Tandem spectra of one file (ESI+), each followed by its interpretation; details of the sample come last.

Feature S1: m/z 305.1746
(79.0549, 123) (C6H7+)
(81.0705, 262) (C6H9+)
(93.0704, 166) (C7H9+)
(95.0860, 163) (C7H11+)
(105.0703, 135) (C8H9+)
(107.0860, 245) (C8H11+ loss of C10H14O4)
(109.0652, 297) (C7H9O+ loss of C11H16O3)
(109.1016, 130) (C8H13+ loss of C10H12O4)
(117.0702, 132) (C9H9+ loss of C9H16O4)
(119.0858, 146) (C9H11+ loss of C9H14O4)
(121.0651, 229) (C8H9O+ loss of C10H16O3)
(121.1013, 141)
(125.0963, 199) (C8H13O+ loss of C10H12O3)
(133.1013, 134)
(135.0805, 156) (C9H11O+ loss of C9H14O3)
(153.0910, 336)
(159.1169, 126) (C12H15+ loss of C6H10O4)
(163.0753, 342) (C10H11O2+ loss of C8H14O2)
(195.1016, 444)
(245.1534, 130) (C16H21O2+ loss of C2H4O2)
(287.1649, 318) (C18H23O3+ loss of H2O)
(305.1746, 999) (C18H25O4+ (precursor))
ID: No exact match. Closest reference: 12,15-dihydroxy-7-methyl-8-oxabicyclo[11.3.0]hexadeca-2,10-dien-9-one, CC1CCCC=CC2CC(O)CC2C(O)C=CC(=O)O1 ([M+H-H2O]+ 263.1642), shifted by +42.0106 (+C2H2O). That gives C18H25O4+. Treat the relationship as a lead only. Observed at 543 s.

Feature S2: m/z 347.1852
(81.0705, 111) (C6H9+)
(101.0602, 450) (C5H9O2+)
(107.0860, 119) (C8H11+)
(129.0548, 465) (C6H9O3+)
(131.0856, 108)
(133.1013, 217)
(135.0804, 114) (C9H11O+)
(145.1013, 134)
(149.0598, 108) (C9H9O2+ loss of C11H18O3)
(157.1012, 999) (C12H13+ loss of C8H14O5)
(173.1325, 527) (C13H17+ loss of C7H10O5)
(175.1118, 153) (C12H15O+ loss of C8H12O4)
(181.0862, 227) (C10H13O3+ loss of C10H14O2)
(191.0703, 113) (C11H11O3+ loss of C9H16O2)
(209.0808, 426) (C11H13O4+ loss of C9H14O)
(223.1483, 133) (C17H19+ loss of C3H8O5)
(269.1536, 164) (C18H21O2+ loss of C2H6O3)
(283.1693, 584) (C19H23O2+ loss of CH2O2 + H2O)
(293.1535, 117) (C20H21O2+ loss of 3 H2O)
(301.1798, 289) (C19H25O3+ loss of CH2O2)
(311.1647, 205) (C20H23O3+ loss of 2 H2O)
(347.1831, 202) (C20H27O5+ (precursor))
ID: The ion is C20H27O5+. Estimated probability 1.00. Observed at 543 s.

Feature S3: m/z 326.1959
(80.0501, 70)
(81.0705, 94) (C6H9+)
(82.0658, 232)
(93.0705, 90) (C7H9+)
(94.0657, 82)
(95.0861, 90) (C7H11+)
(97.1017, 64) (C7H13+)
(107.0860, 64) (C8H11+)
(110.0605, 99)
(119.0858, 75) (C9H11+)
(127.0756, 999) (C7H11O2+ loss of C10H17NO3)
(165.0910, 64) (C10H13O2+ loss of C7H15NO3)
(179.1068, 93) (C11H15O2+ loss of C6H13NO3)
(181.1587, 153) (C12H21O+ loss of C5H7NO4)
(207.1017, 267) (C12H15O3+ loss of C5H13NO2)
(235.0966, 72)
(263.1641, 97) (C16H23O3+ loss of CH5NO2)
(281.1745, 78) (C16H25O4+ loss of CH3NO)
(291.1590, 96) (C17H23O4+ loss of H2O + NH3)
(308.2584, 581)
(309.1703, 153) (C17H25O5+ loss of NH3)
(326.1961, 140) (C17H28NO5+ (precursor))
ID: The ion is C17H28NO5+. Estimated probability 0.93. Observed at 544 s.

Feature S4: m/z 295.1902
(81.0704, 91) (C6H9+)
(109.0651, 68) (C7H9O+ loss of C10H18O3)
(111.0443, 89) (C6H7O2+ loss of C11H20O2)
(119.0857, 72) (C9H11+ loss of C8H16O4)
(121.1014, 55)
(133.1013, 100)
(137.0597, 999) (C8H9O2+ loss of C9H18O2)
(147.1168, 70) (C11H15+ loss of C6H12O4)
(149.0961, 53) (C10H13O+ loss of C7H14O3)
(151.1116, 63) (C10H15O+ loss of C7H12O3)
(161.0960, 106) (C11H13O+ loss of C6H14O3)
(175.1117, 102) (C12H15O+ loss of C5H12O3)
(179.1066, 116) (C11H15O2+ loss of C6H12O2)
(193.1222, 132) (C12H17O2+ loss of C5H10O2)
(203.1065, 60)
(203.1794, 67) (C15H23+ loss of C2H4O4)
(221.1171, 530) (C13H17O3+ loss of C4H10O)
(231.1742, 103) (C16H23O+ loss of CH2O2 + H2O)
(239.1275, 229) (C13H19O4+ loss of C4H8)
(249.1848, 102) (C16H25O2+ loss of CH2O2)
(277.1797, 867) (C17H25O3+ loss of H2O)
(295.1903, 669) (C17H27O4+ (precursor))
ID: Likely formula C17H26O4 ([M+H]+, ion C17H27O4+). Estimated probability 0.97. Observed at 544 s.
Candidates for C17H26O4 [M+H]+, with the chance of each: CC(C)(C)C1=CC(O)(CCC(=O)O)C=C(C(C)(C)C)C1=O, p=0.15 | something else, p=0.85

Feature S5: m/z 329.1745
(81.0705, 256) (C6H9+)
(93.0703, 253) (C7H9+)
(121.0650, 263) (C8H9O+)
(133.1013, 417)
(135.0804, 278) (C9H11O+ loss of C11H14O3)
(149.0597, 830) (C9H9O2+ loss of C11H16O2)
(157.1012, 723) (C12H13+ loss of C8H12O4)
(158.1177, 779)
(159.1210, 618)
(163.0753, 455) (C10H11O2+ loss of C10H14O2)
(173.1325, 307) (C13H17+ loss of C7H8O4)
(176.1281, 324)
(177.1316, 264)
(181.0861, 302) (C10H13O3+ loss of C10H12O)
(191.0702, 999) (C11H11O3+ loss of C9H14O)
(209.0805, 340) (C11H13O4+ loss of C9H12)
(223.1481, 285) (C17H19+ loss of C3H6O4)
(269.1534, 537) (C18H21O2+ loss of C2H4O2)
(283.1693, 479) (C19H23O2+ loss of CH2O2)
(293.1534, 268) (C20H21O2+ loss of 2 H2O)
(311.1644, 534) (C20H23O3+ loss of H2O)
(329.1731, 786) (C20H25O4+ (precursor))
ID: The ion is C20H25O4+. Estimated probability 1.00. Observed at 544 s.
Candidates for C20H24O4 [M+H]+, with the chance of each: Crocetin, CC(C=CC=C(C)C(=O)O)=CC=CC=C(C)C=CC=C(C)C(=O)O, p=0.24 | something else, p=0.76

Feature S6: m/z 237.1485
(93.0704, 34)
(95.0860, 34)
(105.0702, 33)
(107.0859, 54) (C8H11+ loss of C6H10O3)
(119.0857, 43) (C9H11+ loss of C5H10O3)
(121.1013, 66)
(131.0855, 31)
(133.1011, 35)
(135.1168, 39)
(141.0546, 52) (C7H9O3+ loss of C7H12)
(145.1011, 39)
(149.0961, 34)
(149.1325, 83) (C11H17+ loss of C3H4O3)
(159.1168, 159) (C12H15+ loss of C2H6O3)
(161.1324, 55) (C12H17+ loss of C2H4O3)
(163.1117, 53) (C11H15O+ loss of C3H6O2)
(177.1274, 414) (C12H17O+ loss of C2H4O2)
(187.1117, 62) (C13H15O+ loss of CH6O2)
(205.0857, 38)
(205.1223, 999) (C13H17O2+ loss of CH4O)
(219.1379, 57) (C14H19O2+ loss of H2O)
(237.1478, 97) (C14H21O3+ (precursor))
ID: Likely formula C14H20O3 ([M+H]+, ion C14H21O3+). Estimated probability 0.91. Observed at 545 s.

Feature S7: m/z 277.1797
(79.0549, 42) (C6H7+ loss of C11H18O3)
(81.0705, 144) (C6H9+ loss of C11H16O3)
(93.0703, 49) (C7H9+ loss of C10H16O3)
(95.0860, 71) (C7H11+ loss of C10H14O3)
(107.0858, 61) (C8H11+ loss of C9H14O3)
(109.0651, 74) (C7H9O+ loss of C10H16O2)
(109.1015, 46) (C8H13+ loss of C9H12O3)
(111.0443, 125) (C6H7O2+ loss of C11H18O)
(119.0857, 54) (C9H11+ loss of C8H14O3)
(121.1013, 61)
(133.1012, 65)
(135.1169, 52) (C10H15+ loss of C7H10O3)
(137.0597, 999) (C8H9O2+ loss of C9H16O)
(147.1168, 68) (C11H15+ loss of C6H10O3)
(149.0961, 52) (C10H13O+ loss of C7H12O2)
(161.0960, 80) (C11H13O+ loss of C6H12O2)
(175.1117, 67) (C12H15O+ loss of C5H10O2)
(203.1794, 56) (C15H23+ loss of C2H2O3)
(231.1740, 91) (C16H23O+ loss of CH2O2)
(245.1563, 47)
(249.1847, 51) (C16H25O2+ loss of CO)
(277.1791, 229) (C17H25O3+ (precursor))
ID: The ion is C17H25O3+. Estimated probability 1.00. Observed at 545 s.

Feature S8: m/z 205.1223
(85.0290, 56) (C4H5O2+ loss of C9H12)
(91.0547, 69) (C7H7+ loss of C6H10O2)
(93.0703, 49) (C7H9+ loss of C6H8O2)
(105.0702, 68) (C8H9+ loss of C5H8O2)
(107.0858, 73) (C8H11+ loss of C5H6O2)
(117.0701, 65) (C9H9+ loss of C4H8O2)
(119.0857, 73) (C9H11+ loss of C4H6O2)
(121.0649, 77) (C8H9O+ loss of C5H8O)
(121.1014, 99)
(122.0728, 49) (C8H10O+•)
(131.0856, 110)
(133.1012, 39)
(145.1012, 166)
(147.0804, 38) (C10H11O+ loss of C3H6O)
(149.1324, 52) (C11H17+ loss of C2O2)
(159.0806, 47) (C11H11O+ loss of C2H6O)
(159.1168, 177) (C12H15+ loss of CH2O2)
(163.0753, 41) (C10H11O2+ loss of C3H6)
(163.1117, 110) (C11H15O+ loss of C2H2O)
(177.1273, 173) (C12H17O+ loss of CO)
(187.1117, 117) (C13H15O+ loss of H2O)
(205.1222, 999) (C13H17O2+ (precursor))
ID: The ion is C13H17O2+. Estimated probability 1.00. Observed at 545 s.

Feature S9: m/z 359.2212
(79.0549, 400) (C6H7+)
(81.0705, 543) (C6H9+)
(91.0547, 504) (C7H7+)
(93.0704, 502) (C7H9+)
(95.0860, 448) (C7H11+)
(105.0703, 500) (C8H9+)
(107.0859, 405) (C8H11+)
(117.0701, 389) (C9H9+)
(119.0858, 510) (C9H11+)
(129.0700, 326) (C10H9+)
(131.0857, 518)
(133.1013, 479)
(143.0857, 345) (C11H11+)
(145.1012, 530)
(157.1011, 314) (C12H13+)
(159.1168, 324) (C12H15+)
(169.1010, 387) (C13H13+ loss of C9H18O4)
(187.1482, 308) (C14H19+ loss of C8H12O4)
(226.2164, 358)
(323.2004, 309) (C22H27O2+ loss of 2 H2O)
(341.2111, 437) (C22H29O3+ loss of H2O)
(359.2210, 999) (C22H31O4+ (precursor))
ID: Likely formula C22H30O4 ([M+H]+, ion C22H31O4+). Estimated probability 0.90. Observed at 546 s.

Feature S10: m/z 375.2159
(79.0548, 136) (C6H7+)
(81.0705, 162) (C6H9+)
(91.0548, 128) (C7H7+)
(93.0704, 143) (C7H9+)
(95.0497, 95) (C6H7O+)
(95.0860, 151) (C7H11+)
(97.0288, 90) (C5H5O2+)
(105.0703, 132) (C8H9+)
(107.0859, 105) (C8H11+)
(109.0651, 153) (C7H9O+)
(109.1016, 89) (C8H13+)
(117.0700, 102) (C9H9+)
(119.0858, 137) (C9H11+)
(121.1013, 101)
(129.0699, 85) (C10H9+)
(131.0856, 125)
(133.1013, 107)
(135.0804, 85) (C9H11O+)
(145.1013, 122)
(157.1013, 105) (C12H13+)
(357.2058, 94) (C22H29O4+ loss of H2O)
(375.2153, 999) (C22H31O5+ (precursor))
ID: The ion is C22H31O5+. Estimated probability 0.99. Observed at 546 s.

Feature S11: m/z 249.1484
(81.0705, 260) (C6H9+ loss of C9H12O3)
(93.0704, 198) (C7H9+ loss of C8H12O3)
(95.0860, 227) (C7H11+ loss of C8H10O3)
(105.0702, 194) (C8H9+ loss of C7H12O3)
(107.0859, 273) (C8H11+ loss of C7H10O3)
(109.0651, 184) (C7H9O+ loss of C8H12O2)
(119.0857, 290) (C9H11+ loss of C6H10O3)
(133.1012, 254)
(137.0597, 999) (C8H9O2+ loss of C7H12O)
(147.0804, 169) (C10H11O+ loss of C5H10O2)
(147.1167, 198) (C11H15+ loss of C4H6O3)
(149.0961, 168) (C10H13O+ loss of C5H8O2)
(161.0961, 228) (C11H13O+ loss of C4H8O2)
(171.1168, 333) (C13H15+ loss of C2H6O3)
(175.1117, 207) (C12H15O+ loss of C3H6O2)
(185.1324, 223) (C14H17+ loss of CH2O2 + H2O)
(189.1272, 337) (C13H17O+ loss of C2H4O2)
(203.1430, 225) (C14H19O+ loss of CH2O2)
(217.1222, 386) (C14H17O2+ loss of CH4O)
(231.1380, 369) (C15H19O2+ loss of H2O)
(231.1736, 236)
(249.1485, 761) (C15H21O3+ (precursor))
ID: The ion is C15H21O3+. Estimated probability 1.00. Observed at 547 s.

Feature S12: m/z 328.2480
(81.0705, 54)
(93.0704, 32)
(95.0860, 69)
(98.0604, 28)
(99.0809, 42)
(107.0859, 34) (C8H11+)
(123.0806, 49) (C8H11O+)
(139.0389, 38)
(139.0754, 33)
(140.1070, 285) (C8H14NO+ loss of C10H20O3)
(141.0910, 47)
(158.1176, 999) (C8H16NO2+ loss of C10H18O2)
(176.1281, 432) (C8H18NO3+ loss of C10H16O)
(181.0496, 55)
(191.1066, 69)
(199.0601, 51)
(209.1170, 40)
(237.1120, 192)
(293.1748, 28)
(310.2374, 122) (C18H32NO3+ loss of H2O)
(311.1856, 48)
(328.2482, 318) (C18H34NO4+ (precursor))
ID: Level 3: C18H33NO4 | [M+H]+ | CC(C)CC1NC(=O)CCCCCCCC(C)OC(=O)CC1O or isomer. Observed at 549 s.

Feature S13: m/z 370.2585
(81.0705, 382) (C6H9+)
(83.0861, 529) (C6H11+)
(93.0704, 400) (C7H9+)
(95.0496, 419) (C6H7O+)
(95.0860, 559) (C7H11+)
(105.0703, 271) (C8H9+)
(107.0859, 519) (C8H11+)
(109.0651, 999) (C7H9O+)
(109.1015, 372) (C8H13+)
(113.0600, 283) (C6H9O2+)
(119.0858, 307) (C9H11+)
(121.1014, 248)
(123.0806, 320) (C8H11O+)
(125.0963, 249) (C8H13O+)
(131.0856, 253)
(135.0805, 385) (C9H11O+)
(147.1167, 224) (C11H15+)
(149.0961, 489) (C10H13O+)
(153.0910, 230) (C9H13O2+)
(165.1274, 525) (C11H17O+)
(167.1066, 555) (C10H15O2+)
(335.2218, 329) (C20H31O4+ loss of H2O + NH3)
ID: Likely formula C20H32O5 ([M+NH4]+, ion C20H36NO5+). Estimated probability 0.93. Observed at 550 s.

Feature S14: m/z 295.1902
(81.0705, 132) (C6H9+)
(95.0860, 82) (C7H11+)
(107.0858, 79) (C8H11+ loss of C9H16O4)
(109.0652, 71) (C7H9O+ loss of C10H18O3)
(111.0443, 125) (C6H7O2+ loss of C11H20O2)
(119.0857, 81) (C9H11+ loss of C8H16O4)
(121.1013, 90)
(133.1013, 95)
(137.0597, 999) (C8H9O2+ loss of C9H18O2)
(147.1167, 84) (C11H15+ loss of C6H12O4)
(149.0233, 130) (C8H5O3+ loss of C9H22O)
(161.0961, 97) (C11H13O+ loss of C6H14O3)
(175.1117, 88) (C12H15O+ loss of C5H12O3)
(179.1066, 72) (C11H15O2+ loss of C6H12O2)
(193.1222, 77) (C12H17O2+ loss of C5H10O2)
(203.1793, 81) (C15H23+ loss of C2H4O4)
(221.1169, 192) (C13H17O3+ loss of C4H10O)
(231.1743, 127) (C16H23O+ loss of CH2O2 + H2O)
(239.1274, 95) (C13H19O4+ loss of C4H8)
(249.1848, 131) (C16H25O2+ loss of CH2O2)
(277.1797, 574) (C17H25O3+ loss of H2O)
(295.1908, 410) (C17H27O4+ (precursor))
ID: Likely formula C17H26O4 ([M+H]+, ion C17H27O4+). Estimated probability 0.83. Observed at 550 s.

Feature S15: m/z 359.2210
(79.0548, 445) (C6H7+)
(81.0704, 653) (C6H9+)
(91.0547, 538) (C7H7+)
(93.0704, 502) (C7H9+)
(95.0496, 307) (C6H7O+)
(95.0860, 433) (C7H11+)
(105.0702, 527) (C8H9+)
(107.0859, 410) (C8H11+)
(109.0652, 391) (C7H9O+)
(109.1015, 294) (C8H13+)
(117.0701, 422) (C9H9+)
(119.0858, 545) (C9H11+)
(121.1015, 351)
(129.0700, 346) (C10H9+)
(131.0856, 597)
(133.1012, 475)
(143.0856, 324) (C11H11+)
(145.1012, 525)
(157.1011, 345) (C12H13+)
(169.1010, 321) (C13H13+ loss of C9H18O4)
(341.2112, 448) (C22H29O3+ loss of H2O)
(359.2211, 999) (C22H31O4+ (precursor))
ID: Likely formula C22H30O4 ([M+H]+, ion C22H31O4+). Estimated probability 0.95. Observed at 552 s.
Candidates for C22H30O4 [M+H]+, with the chance of each: Canrenoic acid, CC12CCC(=O)C=C1C=CC1C2CCC2(C)C1CCC2(O)CCC(=O)O, p=0.24 | 13-epi-13-J4-NeuroP, CCC1C(=O)C=CC1C=CC(O)CC=CCC=CCC=CCCC(=O)O, p=0.04 | something else, p=0.72

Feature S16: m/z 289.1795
(81.0705, 240) (C6H9+)
(93.0704, 215) (C7H9+ loss of C11H16O3)
(95.0860, 238) (C7H11+ loss of C11H14O3)
(105.0702, 222) (C8H9+ loss of C10H16O3)
(106.0866, 226)
(107.0852, 190) (C8H11+ loss of C10H14O3)
(109.0652, 195) (C7H9O+ loss of C11H16O2)
(119.0858, 245) (C9H11+ loss of C9H14O3)
(121.1013, 215)
(131.0856, 236)
(133.1012, 205)
(145.1011, 248)
(149.0597, 301) (C9H9O2+ loss of C9H16O)
(149.0960, 176) (C10H13O+ loss of C8H12O2)
(151.0754, 387) (C9H11O2+ loss of C9H14O)
(159.0805, 219) (C11H11O+ loss of C7H14O2)
(159.1168, 179) (C12H15+ loss of C6H10O3)
(169.1010, 163) (C13H13+ loss of C5H12O3)
(211.1481, 196) (C16H19+ loss of C2H6O3)
(229.1585, 217) (C16H21O+ loss of C2H4O2)
(271.1691, 561) (C18H23O2+ loss of H2O)
(289.1794, 999) (C18H25O3+ (precursor))
ID: The ion is C18H25O3+. Estimated probability 1.00. Observed at 554 s.

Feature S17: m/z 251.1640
(81.0705, 209) (C6H9+ loss of C9H14O3)
(93.0704, 187) (C7H9+ loss of C8H14O3)
(95.0860, 206) (C7H11+ loss of C8H12O3)
(98.9847, 221)
(107.0859, 362) (C8H11+ loss of C7H12O3)
(109.1016, 300) (C8H13+ loss of C7H10O3)
(121.1014, 239)
(131.0857, 299)
(135.0806, 557) (C9H11O+ loss of C6H12O2)
(135.1169, 179) (C10H15+ loss of C5H8O3)
(145.1012, 257)
(149.0962, 218) (C10H13O+ loss of C5H10O2)
(159.1169, 353) (C12H15+ loss of C3H8O3)
(163.1118, 263) (C11H15O+ loss of C4H8O2)
(163.1481, 187) (C12H19+ loss of C3H4O3)
(173.1325, 419) (C13H17+ loss of C2H6O3)
(177.1274, 221) (C12H17O+ loss of C3H6O2)
(191.1431, 742) (C13H19O+ loss of C2H4O2)
(201.1274, 188) (C14H17O+ loss of CH6O2)
(219.1380, 703) (C14H19O2+ loss of CH4O)
(233.1536, 597) (C15H21O2+ loss of H2O)
(251.1639, 999) (C15H23O3+ (precursor))
ID: Likely formula C15H22O3 ([M+H]+, ion C15H23O3+). Estimated probability 0.96. Observed at 555 s.

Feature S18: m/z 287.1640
(79.0549, 123) (C6H7+)
(81.0705, 134) (C6H9+)
(91.0548, 132) (C7H7+ loss of C11H16O3)
(93.0704, 157) (C7H9+ loss of C11H14O3)
(95.0861, 117) (C7H11+ loss of C11H12O3)
(105.0702, 156) (C8H9+ loss of C10H14O3)
(107.0495, 171) (C7H7O+ loss of C11H16O2)
(107.0859, 143) (C8H11+ loss of C10H12O3)
(109.0652, 98) (C7H9O+ loss of C11H14O2)
(117.0701, 131) (C9H9+ loss of C9H14O3)
(119.0858, 148) (C9H11+ loss of C9H12O3)
(121.0650, 113) (C8H9O+ loss of C10H14O2)
(121.1013, 125)
(131.0857, 142)
(133.1013, 120)
(143.0856, 117) (C11H11+ loss of C7H12O3)
(145.1012, 231)
(149.0962, 125) (C10H13O+ loss of C8H10O2)
(157.1011, 105) (C12H13+ loss of C6H10O3)
(173.0961, 999) (C12H13O+ loss of C6H10O2)
(269.1536, 214) (C18H21O2+ loss of H2O)
(287.1635, 463) (C18H23O3+ (precursor))
ID: The ion is C18H23O3+. Estimated probability 1.00. Observed at 556 s.

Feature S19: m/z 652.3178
(81.0705, 54) (C6H9+)
(83.0498, 557) (C5H7O+)
(86.0972, 52)
(87.0446, 327) (C4H7O2+)
(101.0602, 144) (C5H9O2+)
(104.1074, 200)
(105.0551, 50) (C4H9O3+)
(132.1022, 47)
(155.0703, 999) (C8H11O3+)
(169.0861, 182) (C9H13O3+)
(173.0810, 187) (C8H13O4+)
(184.0732, 55)
(187.0965, 49) (C9H15O4+)
(191.0914, 78) (C8H15O5+)
(241.1064, 93) (C12H17O5+)
(255.1224, 53) (C13H19O5+)
(259.1174, 216) (C12H19O6+)
(273.1328, 78) (C13H21O6+)
(277.1286, 48) (C12H21O7+)
(345.1540, 90) (C16H25O8+)
(359.1688, 56)
(363.1634, 49)
ID: Likely formula C29H46O15 ([M+NH4]+, ion C29H50NO15+). Likely class: Carboxylic acids and derivatives. Estimated probability 0.96. Observed at 556 s.

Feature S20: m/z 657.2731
(93.0704, 60) (C7H9+)
(95.0860, 53) (C7H11+)
(105.0705, 51) (C8H9+)
(109.1016, 52) (C8H13+)
(119.0857, 54) (C9H11+)
(149.0958, 62) (C10H13O+)
(195.0629, 260) (C8H12NaO4+)
(209.0784, 112) (C9H14NaO4+)
(213.0735, 77) (C8H14NaO5+)
(227.0893, 51) (C9H16NaO5+)
(281.0996, 348) (C12H18NaO6+)
(295.1150, 201) (C13H20NaO6+)
(299.1102, 60) (C12H20NaO7+)
(313.1245, 68)
(367.1367, 165) (C16H24NaO8+)
(381.1514, 123) (C17H26NaO8+)
(385.1470, 58) (C16H26NaO9+)
(399.1627, 80) (C17H28NaO9+)
(467.1878, 75) (C21H32NaO10+ loss of C8H14O5)
(485.1985, 52) (C21H34NaO11+ loss of C8H12O4)
(553.2295, 52) (C27H37O12+ loss of C2H9NaO3)
(657.2703, 999) (C29H46NaO15+ (precursor))
ID: Likely formula C29H46O15 ([M+Na]+, ion C29H46NaO15+). Likely class: Carboxylic acids and derivatives. Estimated probability 0.98. Observed at 556 s.

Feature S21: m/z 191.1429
(81.0705, 77) (C6H9+ loss of C7H10O)
(91.0547, 42) (C7H7+ loss of C6H12O)
(93.0704, 41) (C7H9+ loss of C6H10O)
(95.0860, 30) (C7H11+ loss of C6H8O)
(105.0703, 43) (C8H9+ loss of C5H10O)
(107.0859, 73) (C8H11+ loss of C5H8O)
(109.0652, 43) (C7H9O+ loss of C6H10)
(117.0702, 40) (C9H9+ loss of C4H10O)
(119.0857, 32) (C9H11+ loss of C4H8O)
(121.0650, 79) (C8H9O+ loss of C5H10)
(121.1014, 60)
(131.0857, 103)
(133.1013, 69)
(135.0805, 51) (C9H11O+ loss of C4H8)
(135.1169, 68) (C10H15+ loss of C3H4O)
(145.1013, 71)
(147.1167, 31) (C11H15+ loss of C2H4O)
(149.0961, 44) (C10H13O+ loss of C3H6)
(149.1327, 26) (C11H17+ loss of C2H2O)
(173.0961, 41)
(173.1326, 56) (C13H17+ loss of H2O)
(191.1431, 999) (C13H19O+ (precursor))
ID: The ion is C13H19O+. Estimated probability 1.00. Observed at 557 s.
Candidates, with the chance of each: 4-[(E)-but-2-enylidene]-3,5,5-trimethylcyclohex-2-en-1-one, CC=CC=C1C(C)=CC(=O)CC1(C)C as [M+H]+, p=0.06 | 4-Oxo-.beta.-isodamascol, C=C(C)C(O)C1=C(C)C(=O)CCC1(C)C as [M+H-H2O]+, p=0.04 | CC12C=CC(=O)CC1C(C)(C)C(O)CC2 as [M+H-H2O]+, p=0.03 | something else, p=0.87

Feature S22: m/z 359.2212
(79.0549, 430) (C6H7+)
(81.0705, 517) (C6H9+)
(91.0547, 501) (C7H7+)
(93.0704, 555) (C7H9+)
(95.0496, 275) (C6H7O+)
(95.0860, 376) (C7H11+)
(105.0702, 422) (C8H9+)
(107.0859, 397) (C8H11+)
(109.0652, 356) (C7H9O+)
(117.0701, 406) (C9H9+)
(119.0858, 529) (C9H11+)
(121.1013, 306)
(129.0700, 312) (C10H9+)
(131.0856, 533)
(133.1013, 387)
(135.0806, 272) (C9H11O+)
(143.0856, 339) (C11H11+)
(145.1012, 404)
(157.1012, 355) (C12H13+)
(171.1168, 268) (C13H15+ loss of C9H16O4)
(341.2110, 386) (C22H29O3+ loss of H2O)
(359.2211, 999) (C22H31O4+ (precursor))
ID: The ion is C22H31O4+. Estimated probability 1.00. Observed at 557 s.

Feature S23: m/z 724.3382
(87.0446, 236) (C4H7O2+)
(104.1073, 12)
(105.0550, 27)
(155.0702, 999) (C8H11O3+)
(173.0809, 130) (C8H13O4+)
(191.0914, 51) (C8H15O5+)
(241.1069, 127) (C12H17O5+)
(259.1175, 214) (C12H19O6+)
(277.1279, 45) (C12H21O7+)
(327.1438, 19)
(345.1543, 150) (C16H25O8+)
(363.1648, 33)
(431.1912, 44) (C20H31O10+)
(449.2019, 19)
ID: Likely formula C32H50O17 ([M+NH4]+, ion C32H54NO17+). Likely class: Carboxylic acids and derivatives. Estimated probability 1.00. Observed at 558 s.
Candidates for C32H50O17 [M+NH4]+, with the chance of each: CC(O)CC(=O)OC(C)CC(=O)OC(C)CC(=O)OC(C)CC(=O)OC(C)CC(=O)OC(C)CC(=O)OC(C)CC(=O)OC(C)CC(=O)O (in silico), p=0.24 | something else, p=0.76

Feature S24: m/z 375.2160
(79.0549, 225) (C6H7+)
(81.0705, 308) (C6H9+)
(91.0548, 232) (C7H7+)
(93.0704, 303) (C7H9+)
(95.0497, 155) (C6H7O+)
(95.0861, 245) (C7H11+)
(105.0703, 266) (C8H9+)
(107.0496, 190) (C7H7O+)
(107.0859, 226) (C8H11+)
(109.0651, 206) (C7H9O+)
(117.0702, 170) (C9H9+)
(119.0858, 262) (C9H11+)
(121.0650, 157) (C8H9O+)
(121.1014, 160)
(129.0699, 152) (C10H9+)
(131.0857, 224)
(133.1013, 214)
(135.0806, 160) (C9H11O+)
(143.0857, 166) (C11H11+)
(145.1013, 212)
(147.0806, 150) (C10H11O+)
(375.2151, 999) (C22H31O5+ (precursor))
ID: The ion is C22H31O5+. Estimated probability 1.00. Observed at 558 s.

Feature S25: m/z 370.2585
(81.0705, 619) (C6H9+)
(83.0861, 618) (C6H11+)
(93.0704, 605) (C7H9+)
(95.0497, 521) (C6H7O+)
(95.0861, 798) (C7H11+)
(105.0703, 450) (C8H9+)
(107.0859, 775) (C8H11+)
(109.0652, 999) (C7H9O+)
(109.1015, 583) (C8H13+)
(113.0600, 378) (C6H9O2+)
(119.0858, 385) (C9H11+)
(121.1013, 452)
(123.0807, 348) (C8H11O+)
(133.1014, 363)
(135.0806, 594) (C9H11O+)
(149.0961, 747) (C10H13O+)
(153.0911, 352) (C9H13O2+)
(158.1176, 785) (C8H16NO2+)
(165.1274, 663) (C11H17O+)
(167.1068, 377) (C10H15O2+)
(335.2218, 363) (C20H31O4+ loss of H2O + NH3)
(352.2484, 428) (C20H34NO4+ loss of H2O)
ID: The ion is C20H36NO5+. Estimated probability 1.00. Observed at 559 s.

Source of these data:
Source given for the study: environmental samples
Instrument: Q Exactive
This injection: material: seawater dissolved organic matter; extract: PPL solid-phase extraction
Dataset: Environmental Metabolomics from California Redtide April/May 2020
